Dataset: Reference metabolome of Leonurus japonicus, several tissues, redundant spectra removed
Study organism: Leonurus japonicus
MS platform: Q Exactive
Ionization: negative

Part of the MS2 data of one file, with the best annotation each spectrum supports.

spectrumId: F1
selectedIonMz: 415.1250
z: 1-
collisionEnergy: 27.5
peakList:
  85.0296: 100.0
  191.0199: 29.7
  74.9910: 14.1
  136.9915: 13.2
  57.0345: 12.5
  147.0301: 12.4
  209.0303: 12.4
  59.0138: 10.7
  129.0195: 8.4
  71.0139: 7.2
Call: Likely formula C18H24O11 ([M-H]-, ion C18H23O11-). (p = 0.94).
Peaks:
  209.0303 C6H9O8-
  191.0199 C6H7O7-
  147.0301 C5H7O5-
  129.0195 C5H5O4-
  85.0296 C4H5O2-
  71.0139 C3H3O2-
  59.0138 C2H3O2-
  57.0345 C3H5O-

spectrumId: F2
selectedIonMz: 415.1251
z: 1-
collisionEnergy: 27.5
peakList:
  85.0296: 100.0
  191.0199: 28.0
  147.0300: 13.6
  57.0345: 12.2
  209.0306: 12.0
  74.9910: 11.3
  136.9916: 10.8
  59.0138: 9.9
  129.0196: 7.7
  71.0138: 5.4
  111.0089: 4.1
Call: Likely formula C18H24O11 ([M-H]-, ion C18H23O11-). (p = 0.94).
Peaks:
  209.0306 C6H9O8-
  191.0199 C6H7O7-
  147.0300 C5H7O5-
  129.0196 C5H5O4-
  111.0089 C5H3O3-
  85.0296 C4H5O2-
  71.0138 C3H3O2-
  59.0138 C2H3O2-
  57.0345 C3H5O-

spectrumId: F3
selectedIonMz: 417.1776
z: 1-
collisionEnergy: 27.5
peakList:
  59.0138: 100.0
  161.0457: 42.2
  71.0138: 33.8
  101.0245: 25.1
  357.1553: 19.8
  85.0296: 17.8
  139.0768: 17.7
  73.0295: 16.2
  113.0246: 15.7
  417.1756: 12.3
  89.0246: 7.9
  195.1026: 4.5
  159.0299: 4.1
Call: Composition C19H29O10-; not identified further. (p = 1.00).
Peaks:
  417.1756 C19H29O10- precursor
  357.1553 C17H25O8- (loss of C2H4O2)
  195.1026 C11H15O3-
  161.0457 C6H9O5-
  159.0299 C6H7O5-
  139.0768 C8H11O2-
  113.0246 C5H5O3-
  101.0245 C4H5O3-
  89.0246 C3H5O3-
  85.0296 C4H5O2-
  73.0295 C3H5O2-
  71.0138 C3H3O2-
  59.0138 C2H3O2-

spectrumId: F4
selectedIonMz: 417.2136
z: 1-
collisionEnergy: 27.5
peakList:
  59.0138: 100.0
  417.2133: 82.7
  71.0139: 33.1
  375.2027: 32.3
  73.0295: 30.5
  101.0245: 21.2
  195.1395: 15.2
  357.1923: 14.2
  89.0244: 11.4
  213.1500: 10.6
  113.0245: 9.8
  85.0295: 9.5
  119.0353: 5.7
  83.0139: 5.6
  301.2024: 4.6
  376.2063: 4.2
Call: Composition C20H33O9-; not identified further. Likely class: Fatty Acyls. (p = 1.00).
Peaks:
  417.2133 C20H33O9- precursor
  375.2027 C18H31O8- (loss of C2H2O)
  357.1923 C18H29O7- (loss of C2H4O2)
  301.2024 C16H29O5-
  213.1500 C12H21O3-
  195.1395 C12H19O2-
  119.0353 C4H7O4-
  113.0245 C5H5O3-
  101.0245 C4H5O3-
  89.0244 C3H5O3-
  85.0295 C4H5O2-
  83.0139 C4H3O2-
  73.0295 C3H5O2-
  71.0139 C3H3O2-
  59.0138 C2H3O2-

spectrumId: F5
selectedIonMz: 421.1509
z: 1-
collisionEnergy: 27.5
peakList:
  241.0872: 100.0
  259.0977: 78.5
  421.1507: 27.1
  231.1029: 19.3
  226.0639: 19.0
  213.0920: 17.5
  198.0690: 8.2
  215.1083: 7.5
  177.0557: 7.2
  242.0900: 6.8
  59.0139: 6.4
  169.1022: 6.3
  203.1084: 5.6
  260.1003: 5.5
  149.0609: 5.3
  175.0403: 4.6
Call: Likely formula C21H26O9 ([M-H]-, ion C21H25O9-). (p = 0.98).
Peaks:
  421.1507 C21H25O9- precursor
  259.0977 C15H15O4-
  241.0872 C15H13O3-
  231.1029 C14H15O3-
  226.0639 C14H10O3-•
  215.1083 C14H15O2-
  213.0920 C14H13O2-
  203.1084 C13H15O2-
  177.0557 C10H9O3-
  175.0403 C10H7O3-
  169.1022 C13H13-
  149.0609 C9H9O2-
  59.0139 C2H3O2-

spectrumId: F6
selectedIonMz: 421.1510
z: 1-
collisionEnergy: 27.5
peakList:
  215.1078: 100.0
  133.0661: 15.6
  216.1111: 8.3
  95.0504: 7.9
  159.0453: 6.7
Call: Best ion formula, uncertain: C21H25O9-. (p = 0.81).
Peaks:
  215.1078 C14H15O2-
  159.0453 C10H7O2-
  133.0661 C9H9O-
  95.0504 C6H7O-

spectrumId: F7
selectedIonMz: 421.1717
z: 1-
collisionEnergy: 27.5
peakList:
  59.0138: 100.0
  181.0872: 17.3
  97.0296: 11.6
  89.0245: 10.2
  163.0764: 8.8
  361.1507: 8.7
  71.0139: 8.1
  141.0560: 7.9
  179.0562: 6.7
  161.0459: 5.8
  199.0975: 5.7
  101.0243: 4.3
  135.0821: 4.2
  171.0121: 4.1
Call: Composition C18H29O11-; not identified further. (p = 1.00).
Peaks:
  361.1507 C16H25O9- (loss of C2H4O2)
  199.0975 C10H15O4-
  181.0872 C10H13O3-
  179.0562 C6H11O6-
  163.0764 C10H11O2-
  161.0459 C6H9O5-
  141.0560 C7H9O3-
  135.0821 C9H11O-
  101.0243 C4H5O3-
  97.0296 C5H5O2-
  89.0245 C3H5O3-
  71.0139 C3H3O2-
  59.0138 C2H3O2-

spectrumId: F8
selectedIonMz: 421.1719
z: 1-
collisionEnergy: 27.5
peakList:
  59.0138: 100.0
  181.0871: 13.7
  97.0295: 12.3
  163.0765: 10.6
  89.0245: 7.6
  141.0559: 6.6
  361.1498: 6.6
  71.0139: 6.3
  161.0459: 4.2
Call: Composition C18H29O11-; not identified further. (p = 1.00).
Peaks:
  361.1498 C16H25O9- (loss of C2H4O2)
  181.0871 C10H13O3-
  163.0765 C10H11O2-
  161.0459 C6H9O5-
  141.0559 C7H9O3-
  97.0295 C5H5O2-
  89.0245 C3H5O3-
  71.0139 C3H3O2-
  59.0138 C2H3O2-

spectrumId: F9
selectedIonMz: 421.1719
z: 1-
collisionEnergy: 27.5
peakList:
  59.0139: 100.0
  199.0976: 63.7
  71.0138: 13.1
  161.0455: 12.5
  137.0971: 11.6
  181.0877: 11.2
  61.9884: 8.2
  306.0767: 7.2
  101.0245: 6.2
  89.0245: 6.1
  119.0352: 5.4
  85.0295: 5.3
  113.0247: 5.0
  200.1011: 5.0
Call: Composition C18H29O11-; not identified further. (p = 1.00).
Peaks:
  199.0976 C10H15O4-
  181.0877 C10H13O3-
  161.0455 C6H9O5-
  137.0971 C9H13O-
  119.0352 C4H7O4-
  113.0247 C5H5O3-
  101.0245 C4H5O3-
  89.0245 C3H5O3-
  85.0295 C4H5O2-
  71.0138 C3H3O2-
  59.0139 C2H3O2-

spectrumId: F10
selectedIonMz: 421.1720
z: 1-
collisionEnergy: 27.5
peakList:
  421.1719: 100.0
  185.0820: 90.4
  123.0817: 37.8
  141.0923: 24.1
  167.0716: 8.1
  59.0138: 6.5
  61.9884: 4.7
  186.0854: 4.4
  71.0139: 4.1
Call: Best ion formula, uncertain: C18H29O11-. (p = 0.60).
Peaks:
  421.1719 C18H29O11- precursor
  185.0820 C9H13O4-
  167.0716 C9H11O3-
  141.0923 C8H13O2-
  123.0817 C8H11O-
  71.0139 C3H3O2-
  59.0138 C2H3O2-

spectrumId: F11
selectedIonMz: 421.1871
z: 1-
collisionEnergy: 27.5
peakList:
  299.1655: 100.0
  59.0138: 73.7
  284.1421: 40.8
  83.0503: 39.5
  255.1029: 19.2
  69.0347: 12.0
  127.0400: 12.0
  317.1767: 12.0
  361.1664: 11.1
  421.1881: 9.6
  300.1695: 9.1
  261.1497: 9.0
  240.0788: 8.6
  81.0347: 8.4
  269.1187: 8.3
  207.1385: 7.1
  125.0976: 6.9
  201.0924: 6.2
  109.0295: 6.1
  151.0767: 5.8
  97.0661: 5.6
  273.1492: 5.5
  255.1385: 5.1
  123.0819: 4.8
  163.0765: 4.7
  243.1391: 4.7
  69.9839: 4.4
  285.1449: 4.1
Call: Composition C22H29O8-; not identified further. (p = 1.00).
Peaks:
  421.1881 C22H29O8- precursor
  361.1664 C20H25O6- (loss of C2H4O2)
  317.1767 C19H25O4-
  299.1655 C19H23O3-
  284.1421 C18H20O3-•
  273.1492 C17H21O3-
  269.1187 C17H17O3-
  261.1497 C16H21O3-
  255.1385 C17H19O2-
  255.1029 C16H15O3-
  243.1391 C16H19O2-
  207.1385 C13H19O2-
  201.0924 C13H13O2-
  163.0765 C10H11O2-
  151.0767 C9H11O2-
  127.0400 C6H7O3-
  125.0976 C8H13O-
  123.0819 C8H11O-
  109.0295 C6H5O2-
  97.0661 C6H9O-
  83.0503 C5H7O-
  81.0347 C5H5O-
  69.0347 C4H5O-
  59.0138 C2H3O2-

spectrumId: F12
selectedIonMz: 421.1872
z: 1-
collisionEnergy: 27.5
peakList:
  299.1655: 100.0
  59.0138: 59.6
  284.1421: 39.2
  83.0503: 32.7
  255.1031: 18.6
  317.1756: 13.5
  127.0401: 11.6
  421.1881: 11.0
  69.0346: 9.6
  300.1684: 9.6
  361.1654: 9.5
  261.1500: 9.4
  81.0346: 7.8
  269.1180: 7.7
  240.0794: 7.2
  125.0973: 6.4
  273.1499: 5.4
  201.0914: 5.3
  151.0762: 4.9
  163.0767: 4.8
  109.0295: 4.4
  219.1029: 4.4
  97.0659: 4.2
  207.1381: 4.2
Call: Likely formula C22H30O8 ([M-H]-, ion C22H29O8-). (p = 0.99).
Peaks:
  421.1881 C22H29O8- precursor
  361.1654 C20H25O6- (loss of C2H4O2)
  317.1756 C19H25O4-
  299.1655 C19H23O3-
  284.1421 C18H20O3-•
  273.1499 C17H21O3-
  269.1180 C17H17O3-
  261.1500 C16H21O3-
  255.1031 C16H15O3-
  219.1029 C13H15O3-
  201.0914 C13H13O2-
  163.0767 C10H11O2-
  151.0762 C9H11O2-
  127.0401 C6H7O3-
  125.0973 C8H13O-
  109.0295 C6H5O2-
  97.0659 C6H9O-
  83.0503 C5H7O-
  81.0346 C5H5O-
  69.0346 C4H5O-
  59.0138 C2H3O2-

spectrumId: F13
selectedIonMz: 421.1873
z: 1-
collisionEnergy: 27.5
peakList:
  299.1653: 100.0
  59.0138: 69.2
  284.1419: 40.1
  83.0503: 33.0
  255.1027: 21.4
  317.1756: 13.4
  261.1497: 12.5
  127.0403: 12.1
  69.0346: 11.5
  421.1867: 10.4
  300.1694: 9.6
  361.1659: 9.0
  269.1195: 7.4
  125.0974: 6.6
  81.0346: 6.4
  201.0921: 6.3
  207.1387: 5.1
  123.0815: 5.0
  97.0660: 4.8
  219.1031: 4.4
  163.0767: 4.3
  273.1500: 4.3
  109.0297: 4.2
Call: Likely formula C22H30O8 ([M-H]-, ion C22H29O8-). (p = 0.99).
Peaks:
  421.1867 C22H29O8- precursor
  361.1659 C20H25O6- (loss of C2H4O2)
  317.1756 C19H25O4-
  299.1653 C19H23O3-
  284.1419 C18H20O3-•
  273.1500 C17H21O3-
  269.1195 C17H17O3-
  261.1497 C16H21O3-
  255.1027 C16H15O3-
  219.1031 C13H15O3-
  207.1387 C13H19O2-
  201.0921 C13H13O2-
  163.0767 C10H11O2-
  127.0403 C6H7O3-
  125.0974 C8H13O-
  123.0815 C8H11O-
  109.0297 C6H5O2-
  97.0660 C6H9O-
  83.0503 C5H7O-
  81.0346 C5H5O-
  69.0346 C4H5O-
  59.0138 C2H3O2-

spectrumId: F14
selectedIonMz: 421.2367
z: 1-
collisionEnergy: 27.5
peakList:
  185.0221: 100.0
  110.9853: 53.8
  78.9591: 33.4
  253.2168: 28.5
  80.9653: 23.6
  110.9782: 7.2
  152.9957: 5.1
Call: Likely formula C20H39O7P ([M-H]-, ion C20H38O7P-). Likely class: Glycerophospholipids. (p = 0.92).
Peaks:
  253.2168 C16H29O2-
  185.0221 C4H10O6P-
  152.9957 C3H6O5P-
  110.9853 CH4O4P-
  78.9591 O3P-
Structure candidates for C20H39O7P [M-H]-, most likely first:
  CCCCCCC=CCCCCCCCC(=O)OCC(O)COP(=O)(O)OC (in silico) (0.17)
  none of these (0.83)

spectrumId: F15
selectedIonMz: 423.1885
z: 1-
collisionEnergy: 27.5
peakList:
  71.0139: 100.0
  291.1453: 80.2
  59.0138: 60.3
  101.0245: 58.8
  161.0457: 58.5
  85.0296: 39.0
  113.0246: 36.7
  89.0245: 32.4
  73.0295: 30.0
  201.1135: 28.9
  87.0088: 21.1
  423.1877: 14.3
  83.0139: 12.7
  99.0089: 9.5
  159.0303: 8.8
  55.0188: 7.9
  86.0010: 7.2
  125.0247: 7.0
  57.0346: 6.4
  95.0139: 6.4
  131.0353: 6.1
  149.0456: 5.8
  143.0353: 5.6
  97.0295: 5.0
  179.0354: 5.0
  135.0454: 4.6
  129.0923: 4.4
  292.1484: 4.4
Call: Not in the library, but it fragments like 1-Octen-3-yl primeveroside (C=CC(CCCCC)OC1OC(COC2OCC(O)C(O)C2O)C(O)C(O)C1O) offset by +1.9793 = +O -CH2. Likely C18H32O11, observed as [M-H]-.
Peaks:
  423.1877 C18H31O11- precursor
  291.1453 C13H23O7-
  161.0457 C6H9O5-
  159.0303 C6H7O5-
  149.0456 C5H9O5-
  143.0353 C6H7O4-
  131.0353 C5H7O4-
  129.0923 C7H13O2-
  125.0247 C6H5O3-
  113.0246 C5H5O3-
  101.0245 C4H5O3-
  99.0089 C4H3O3-
  97.0295 C5H5O2-
  95.0139 C5H3O2-
  89.0245 C3H5O3-
  87.0088 C3H3O3-
  85.0296 C4H5O2-
  83.0139 C4H3O2-
  73.0295 C3H5O2-
  71.0139 C3H3O2-
  59.0138 C2H3O2-
  57.0346 C3H5O-

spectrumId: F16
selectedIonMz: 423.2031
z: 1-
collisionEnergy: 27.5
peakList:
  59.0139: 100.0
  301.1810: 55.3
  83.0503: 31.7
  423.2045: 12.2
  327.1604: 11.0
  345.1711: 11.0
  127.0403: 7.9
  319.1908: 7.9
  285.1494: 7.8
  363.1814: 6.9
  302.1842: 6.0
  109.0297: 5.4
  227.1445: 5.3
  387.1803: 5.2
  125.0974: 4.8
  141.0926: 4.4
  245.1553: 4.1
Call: Likely formula C22H32O8 ([M-H]-, ion C22H31O8-). (p = 0.97).
Peaks:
  423.2045 C22H31O8- precursor
  363.1814 C20H27O6- (loss of C2H4O2)
  345.1711 C20H25O5- (loss of C2H6O3)
  327.1604 C20H23O4- (loss of C2H8O4)
  301.1810 C19H25O3-
  285.1494 C18H21O3-
  245.1553 C16H21O2-
  227.1445 C16H19O-
  141.0926 C8H13O2-
  127.0403 C6H7O3-
  125.0974 C8H13O-
  109.0297 C6H5O2-
  83.0503 C5H7O-
  59.0139 C2H3O2-

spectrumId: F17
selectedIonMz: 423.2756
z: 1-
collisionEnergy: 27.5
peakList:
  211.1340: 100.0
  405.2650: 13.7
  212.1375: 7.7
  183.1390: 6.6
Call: Composition C24H39O6-; not identified further. (p = 1.00).
Peaks:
  405.2650 C24H37O5- (loss of H2O)
  211.1340 C12H19O3-
  183.1390 C11H19O2-

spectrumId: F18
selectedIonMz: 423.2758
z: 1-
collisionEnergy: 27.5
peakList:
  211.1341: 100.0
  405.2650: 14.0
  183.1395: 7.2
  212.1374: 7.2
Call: Composition C24H39O6-; not identified further. (p = 1.00).
Peaks:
  405.2650 C24H37O5- (loss of H2O)
  211.1341 C12H19O3-
  183.1395 C11H19O2-

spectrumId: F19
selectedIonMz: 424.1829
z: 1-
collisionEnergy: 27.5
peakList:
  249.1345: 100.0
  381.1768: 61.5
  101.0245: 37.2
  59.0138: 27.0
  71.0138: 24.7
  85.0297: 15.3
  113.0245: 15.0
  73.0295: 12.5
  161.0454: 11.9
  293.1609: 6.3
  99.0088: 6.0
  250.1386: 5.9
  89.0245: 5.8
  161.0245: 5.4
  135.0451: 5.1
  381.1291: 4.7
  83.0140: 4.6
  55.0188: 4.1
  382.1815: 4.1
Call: Best ion formula, uncertain: C17H30NO11-. (p = 0.81).
Peaks:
  381.1768 C16H29O10- (loss of HNCO)
  293.1609 C13H25O7-
  249.1345 C11H21O6-
  161.0454 C6H9O5-
  161.0245 C9H5O3-
  135.0451 C8H7O2-
  113.0245 C5H5O3-
  101.0245 C4H5O3-
  99.0088 C4H3O3-
  89.0245 C3H5O3-
  85.0297 C4H5O2-
  83.0140 C4H3O2-
  73.0295 C3H5O2-
  71.0138 C3H3O2-
  59.0138 C2H3O2-
  55.0188 C3H3O-

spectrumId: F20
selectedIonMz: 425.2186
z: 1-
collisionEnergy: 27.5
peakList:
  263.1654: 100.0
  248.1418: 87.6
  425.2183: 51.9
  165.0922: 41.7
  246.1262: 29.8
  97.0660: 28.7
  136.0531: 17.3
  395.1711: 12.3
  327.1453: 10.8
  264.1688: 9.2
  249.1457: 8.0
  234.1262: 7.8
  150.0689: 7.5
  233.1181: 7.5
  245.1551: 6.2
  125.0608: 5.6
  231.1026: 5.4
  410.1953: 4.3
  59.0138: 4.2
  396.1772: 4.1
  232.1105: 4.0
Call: Likely formula C22H34O8 ([M-H]-, ion C22H33O8-). (p = 0.75).
Peaks:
  425.2183 C22H33O8- precursor
  395.1711 C20H27O8- (loss of C2H6)
  327.1453 C16H23O7- (loss of C6H10O)
  263.1654 C16H23O3-
  248.1418 C15H20O3-•
  246.1262 C15H18O3-•
  245.1551 C16H21O2-
  233.1181 C14H17O3-
  231.1026 C14H15O3-
  165.0922 C10H13O2-
  136.0531 C8H8O2-•
  125.0608 C7H9O2-
  97.0660 C6H9O-
  59.0138 C2H3O2-

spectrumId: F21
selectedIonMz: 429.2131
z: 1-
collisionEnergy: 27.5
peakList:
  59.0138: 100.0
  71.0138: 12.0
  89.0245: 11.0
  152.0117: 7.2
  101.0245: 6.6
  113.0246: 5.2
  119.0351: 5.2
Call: Likely formula C21H34O9 ([M-H]-, ion C21H33O9-). (p = 0.73).
Peaks:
  119.0351 C4H7O4-
  113.0246 C5H5O3-
  101.0245 C4H5O3-
  89.0245 C3H5O3-
  71.0138 C3H3O2-
  59.0138 C2H3O2-

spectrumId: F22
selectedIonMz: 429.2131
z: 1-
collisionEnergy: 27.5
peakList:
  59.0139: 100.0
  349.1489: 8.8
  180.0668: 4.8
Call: Composition C21H33O9-; not identified further. (p = 1.00).
Peaks:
  59.0139 C2H3O2-
